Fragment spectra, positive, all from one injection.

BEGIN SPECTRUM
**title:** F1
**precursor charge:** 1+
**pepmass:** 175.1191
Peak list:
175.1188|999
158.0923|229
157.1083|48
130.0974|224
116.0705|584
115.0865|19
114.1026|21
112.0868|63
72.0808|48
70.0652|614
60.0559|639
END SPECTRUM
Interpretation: Arginine, C6H14N4O2, [M+H]+, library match (level 2). SMILES N=C(N)NCCCC(N)C(=O)O. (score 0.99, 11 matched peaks). Elutes at 35 s.
Peak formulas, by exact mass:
m/z 70.0652 C4H8N+
m/z 72.0808 C4H10N+
m/z 112.0868 C5H10N3+ (CH5NO2 lost)
m/z 114.1026 C5H12N3+ (CH3NO2 lost)
m/z 115.0865 C5H11N2O+ (CH4N2O lost)
m/z 116.0705 C5H10NO2+ (piece *CCCC(N)C(=O)O)
m/z 130.0974 C5H12N3O+ (CH3NO lost)
m/z 157.1083 C6H13N4O+ (H2O lost)
m/z 158.0923 C6H12N3O2+ (NH3 lost)
m/z 175.1188 C6H15N4O2+ (precursor)

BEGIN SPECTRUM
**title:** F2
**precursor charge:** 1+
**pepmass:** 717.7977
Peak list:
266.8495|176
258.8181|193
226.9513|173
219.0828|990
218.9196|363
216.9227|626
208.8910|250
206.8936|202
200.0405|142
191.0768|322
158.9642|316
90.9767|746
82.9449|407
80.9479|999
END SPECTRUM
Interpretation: Unassigned. Elutes at 35 s.

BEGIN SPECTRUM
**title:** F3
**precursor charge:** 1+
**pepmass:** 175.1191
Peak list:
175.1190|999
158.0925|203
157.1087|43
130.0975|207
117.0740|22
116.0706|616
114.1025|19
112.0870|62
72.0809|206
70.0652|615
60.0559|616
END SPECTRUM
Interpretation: Neutral formula C6H14N4O2 ([M+H]+); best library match Arginine, SMILES N=C(N)NCCCC(N)C(=O)O. Compound class: Organic acids and derivatives / Carboxylic acids and derivatives. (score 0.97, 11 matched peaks). Elutes at 41 s.
Peak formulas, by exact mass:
m/z 70.0652 C4H8N+
m/z 72.0809 C4H10N+
m/z 112.0870 C5H10N3+ (CH5NO2 lost)
m/z 114.1025 C5H12N3+ (CH3NO2 lost)
m/z 116.0706 C5H10NO2+ (piece *CCCC(N)C(=O)O)
m/z 130.0975 C5H12N3O+ (CH3NO lost)
m/z 157.1087 C6H13N4O+ (H2O lost)
m/z 158.0925 C6H12N3O2+ (NH3 lost)
m/z 175.1190 C6H15N4O2+ (precursor)

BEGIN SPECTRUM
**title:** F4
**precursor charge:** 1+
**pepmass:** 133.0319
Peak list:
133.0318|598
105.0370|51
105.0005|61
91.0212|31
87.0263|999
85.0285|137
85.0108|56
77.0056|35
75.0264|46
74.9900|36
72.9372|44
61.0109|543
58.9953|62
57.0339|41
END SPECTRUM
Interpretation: The ion is C5H9O2S+. Class: Lactones. Confidence 1.00. Elutes at 44 s.
Peak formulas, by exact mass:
m/z 57.0339 C3H5O+ (C2H4OS lost)
m/z 58.9953 C2H3S+ (C3H6O2 lost)
m/z 61.0109 C2H5S+ (C3H4O2 lost)
m/z 75.0264 C3H7S+ (C2H2O2 lost)
m/z 85.0108 C4H5S+ (CH4O2 lost)
m/z 85.0285 C4H5O2+ (CH4S lost)
m/z 87.0263 C4H7S+ (CH2O2 lost)
m/z 105.0005 C3H5O2S+ (C2H4 lost)
m/z 105.0370 C4H9OS+ (CO lost)
m/z 133.0318 C5H9O2S+ (precursor)

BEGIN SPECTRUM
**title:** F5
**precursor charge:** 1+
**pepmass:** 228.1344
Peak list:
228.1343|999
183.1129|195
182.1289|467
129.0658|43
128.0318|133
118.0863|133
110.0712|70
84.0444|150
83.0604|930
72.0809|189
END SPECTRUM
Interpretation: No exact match. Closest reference: Pyroglutamylvaline, CC(C)C(NC(=O)C1CCC(=O)N1)C(=O)O ([M+H]+ 229.1183), shifted by -0.9840 (+HN -O). 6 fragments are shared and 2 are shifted. Likely C10H17N3O3, observed as [M+H]+. The formula is firmer than the structure. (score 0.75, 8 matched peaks). Elutes at 46 s.
Peak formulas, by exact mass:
m/z 72.0809 C4H10N+
m/z 83.0604 C4H7N2+
m/z 84.0444 C4H6NO+
m/z 118.0863 C5H12NO2+
m/z 129.0658 C5H9N2O2+ (C5H9NO lost)
m/z 182.1289 C9H16N3O+ (CH2O2 lost)
m/z 183.1129 C9H15N2O2+ (CH3NO lost)
m/z 228.1343 C10H18N3O3+ (precursor)

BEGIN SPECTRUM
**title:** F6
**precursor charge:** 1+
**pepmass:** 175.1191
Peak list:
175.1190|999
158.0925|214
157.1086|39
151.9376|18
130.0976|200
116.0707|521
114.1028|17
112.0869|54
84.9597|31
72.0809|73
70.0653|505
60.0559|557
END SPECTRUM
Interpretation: C6H14N4O2, seen as [M+H]+. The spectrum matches Arginine, N=C(N)NCCCC(N)C(=O)O (MSI level 2). Class: Carboxylic acids and derivatives. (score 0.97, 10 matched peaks). Elutes at 47 s.
Peak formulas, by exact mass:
m/z 70.0653 C4H8N+
m/z 72.0809 C4H10N+
m/z 112.0869 C5H10N3+ (CH5NO2 lost)
m/z 114.1028 C5H12N3+ (CH3NO2 lost)
m/z 116.0707 C5H10NO2+ (piece *CCCC(N)C(=O)O)
m/z 130.0976 C5H12N3O+ (CH3NO lost)
m/z 157.1086 C6H13N4O+ (H2O lost)
m/z 158.0925 C6H12N3O2+ (NH3 lost)
m/z 175.1190 C6H15N4O2+ (precursor)

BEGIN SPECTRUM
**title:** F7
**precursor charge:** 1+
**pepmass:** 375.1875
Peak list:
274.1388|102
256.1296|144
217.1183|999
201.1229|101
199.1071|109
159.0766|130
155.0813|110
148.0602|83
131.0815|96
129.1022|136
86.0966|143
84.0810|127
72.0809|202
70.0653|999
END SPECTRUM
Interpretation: Ion C15H27N4O7+, likely [M+H]+ of C15H26N4O7; structure open. Class: Polypeptides. Confidence 0.99. Elutes at 47 s.
Peak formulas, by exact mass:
m/z 70.0653 C4H8N+
m/z 72.0809 C4H10N+
m/z 84.0810 C5H10N+
m/z 86.0966 C5H12N+
m/z 129.1022 C6H13N2O+
m/z 131.0815 C5H11N2O2+
m/z 148.0602 C5H10NO4+
m/z 155.0813 C7H11N2O2+
m/z 159.0766 C6H11N2O3+
m/z 199.1071 C9H15N2O3+
m/z 201.1229 C9H17N2O3+
m/z 217.1183 C9H17N2O4+
m/z 256.1296 C11H18N3O4+

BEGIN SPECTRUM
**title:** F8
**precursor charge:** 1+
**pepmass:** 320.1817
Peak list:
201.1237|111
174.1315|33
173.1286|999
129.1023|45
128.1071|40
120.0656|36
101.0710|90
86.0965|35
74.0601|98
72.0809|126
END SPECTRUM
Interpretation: Ion C13H26N3O6+, likely [M+H]+ of C13H25N3O6; structure open. Class: Polypeptides. Confidence 1.00. Elutes at 48 s.
Structure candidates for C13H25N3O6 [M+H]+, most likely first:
Thr-Val-Thr, CC(C)C(NC(=O)C(N)C(C)O)C(=O)NC(C(=O)O)C(C)O 0.46
something else 0.54
Peak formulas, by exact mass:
m/z 72.0809 C4H10N+
m/z 74.0601 C3H8NO+
m/z 101.0710 C4H9N2O+
m/z 129.1023 C6H13N2O+
m/z 173.1286 C8H17N2O2+
m/z 201.1237 C9H17N2O3+

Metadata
Study organism: Mammalia
MS platform: Q Exactive
Study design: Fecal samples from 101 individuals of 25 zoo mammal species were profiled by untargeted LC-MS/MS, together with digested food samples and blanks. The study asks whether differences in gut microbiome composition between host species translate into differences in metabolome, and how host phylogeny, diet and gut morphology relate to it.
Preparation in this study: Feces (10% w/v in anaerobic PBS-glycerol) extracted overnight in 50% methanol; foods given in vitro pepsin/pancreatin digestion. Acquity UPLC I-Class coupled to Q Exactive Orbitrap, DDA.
Sample: material: in vitro digested food; method: LC-MS/MS, Q Exactive, DDA; extract: 50% methanol
Dataset: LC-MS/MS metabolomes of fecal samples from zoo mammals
